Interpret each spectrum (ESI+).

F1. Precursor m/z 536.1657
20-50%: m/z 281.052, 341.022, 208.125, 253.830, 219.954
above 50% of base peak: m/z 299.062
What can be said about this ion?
No annotation. RT 666 s. CE 30.

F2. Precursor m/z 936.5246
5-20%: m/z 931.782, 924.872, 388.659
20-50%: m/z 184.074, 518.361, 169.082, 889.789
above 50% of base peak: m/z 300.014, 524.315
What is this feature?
Unassigned. RT 666 s. CE 30.

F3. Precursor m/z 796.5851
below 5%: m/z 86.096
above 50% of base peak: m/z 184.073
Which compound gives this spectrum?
Tentative composition C45H83NO8P+. RT 667 s. CE 30.
Annotated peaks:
- m/z 184.073 C5H15NO4P+

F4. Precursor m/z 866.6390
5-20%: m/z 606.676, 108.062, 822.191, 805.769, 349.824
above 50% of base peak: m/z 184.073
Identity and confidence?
No annotation. RT 667 s. CE 30.

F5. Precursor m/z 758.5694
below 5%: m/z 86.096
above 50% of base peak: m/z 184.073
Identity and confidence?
[M+H]+ of PC 34:2, C42H80NO8P. RT 669 s. CE 30.
Annotated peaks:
- m/z 184.073 C5H15NO4P+

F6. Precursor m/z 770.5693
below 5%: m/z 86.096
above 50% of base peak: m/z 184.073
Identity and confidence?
Ion C43H81NO8P+, likely [M+H]+ of C43H80NO8P; structure open. Class: Glycerophospholipids. RT 669 s. CE 30.
Annotated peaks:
- m/z 184.073 C5H15NO4P+

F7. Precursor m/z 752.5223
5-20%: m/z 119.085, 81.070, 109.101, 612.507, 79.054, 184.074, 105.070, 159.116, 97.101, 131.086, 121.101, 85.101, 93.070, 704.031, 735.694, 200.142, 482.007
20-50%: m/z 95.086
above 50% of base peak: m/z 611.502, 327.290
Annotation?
Composition C42H75NO8P+; not identified further. Class: Glycerophospholipids. RT 669 s. CE 30.
Annotated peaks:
- m/z 79.054 C6H7+
- m/z 81.070 C6H9+
- m/z 85.101 C6H13+
- m/z 93.070 C7H9+
- m/z 95.086 C7H11+
- m/z 97.101 C7H13+
- m/z 105.070 C8H9+
- m/z 109.101 C8H13+
- m/z 119.085 C9H11+
- m/z 121.101 C9H13+
- m/z 131.086 C10H11+
- m/z 159.116 C12H15+
- m/z 327.290 C20H39O3+
- m/z 611.502 C40H67O4+ loss of C2H8NO4P

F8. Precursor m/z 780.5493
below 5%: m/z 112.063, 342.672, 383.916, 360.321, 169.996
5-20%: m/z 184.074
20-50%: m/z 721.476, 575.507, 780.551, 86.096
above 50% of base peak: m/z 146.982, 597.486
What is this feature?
Ion C42H80NNaO8P+, likely [M+Na]+ of C42H80NO8P; structure open. RT 669 s. CE 30.
Annotated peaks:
- m/z 86.096 C5H12N+
- m/z 146.982 C2H5NaO4P+
- m/z 575.507 C40H65NO+•
- m/z 721.476 C39H71NaO8P+ loss of C3H9N
- m/z 780.551 C42H80NNaO8P+ (precursor)

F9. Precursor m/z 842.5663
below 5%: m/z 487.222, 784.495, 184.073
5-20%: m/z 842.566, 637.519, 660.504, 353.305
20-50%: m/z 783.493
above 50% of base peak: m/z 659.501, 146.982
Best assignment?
Ion C47H82NNaO8P+, likely [M+Na]+ of C47H82NO8P; structure open. Class: Glycerophospholipids. RT 670 s. CE 30.
Annotated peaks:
- m/z 146.982 C2H5NaO4P+
- m/z 353.305 C22H41O3+
- m/z 487.222 C25H37NaO6P+
- m/z 637.519 C42H69O4+
- m/z 783.493 C44H73NaO8P+ loss of C3H9N
- m/z 842.566 C47H82NNaO8P+ (precursor)

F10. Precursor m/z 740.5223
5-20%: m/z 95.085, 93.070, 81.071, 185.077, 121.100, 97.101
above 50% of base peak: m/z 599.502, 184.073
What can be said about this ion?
Composition C41H75NO8P+; not identified further. Class: Glycerophospholipids. RT 670 s. CE 30.
Annotated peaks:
- m/z 81.071 C6H9+
- m/z 93.070 C7H9+
- m/z 95.085 C7H11+
- m/z 97.101 C7H13+
- m/z 121.100 C9H13+
- m/z 184.073 C5H15NO4P+
- m/z 599.502 C39H67O4+ loss of C2H8NO4P

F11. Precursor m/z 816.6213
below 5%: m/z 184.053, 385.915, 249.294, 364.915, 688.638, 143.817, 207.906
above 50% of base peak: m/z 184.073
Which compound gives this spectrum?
Unassigned. RT 671 s. CE 30.

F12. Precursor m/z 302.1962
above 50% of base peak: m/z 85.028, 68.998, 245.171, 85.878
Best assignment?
Composition C15H28NO5+; not identified further. RT 671 s. CE 30.
Annotated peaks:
- m/z 68.998 C3HO2+
- m/z 85.028 C4H5O2+

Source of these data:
Instrument: Thermo Orbitrap ID-X Tribrid
Run type: pooled QC
Method: positive mode lipidomics, C18
Run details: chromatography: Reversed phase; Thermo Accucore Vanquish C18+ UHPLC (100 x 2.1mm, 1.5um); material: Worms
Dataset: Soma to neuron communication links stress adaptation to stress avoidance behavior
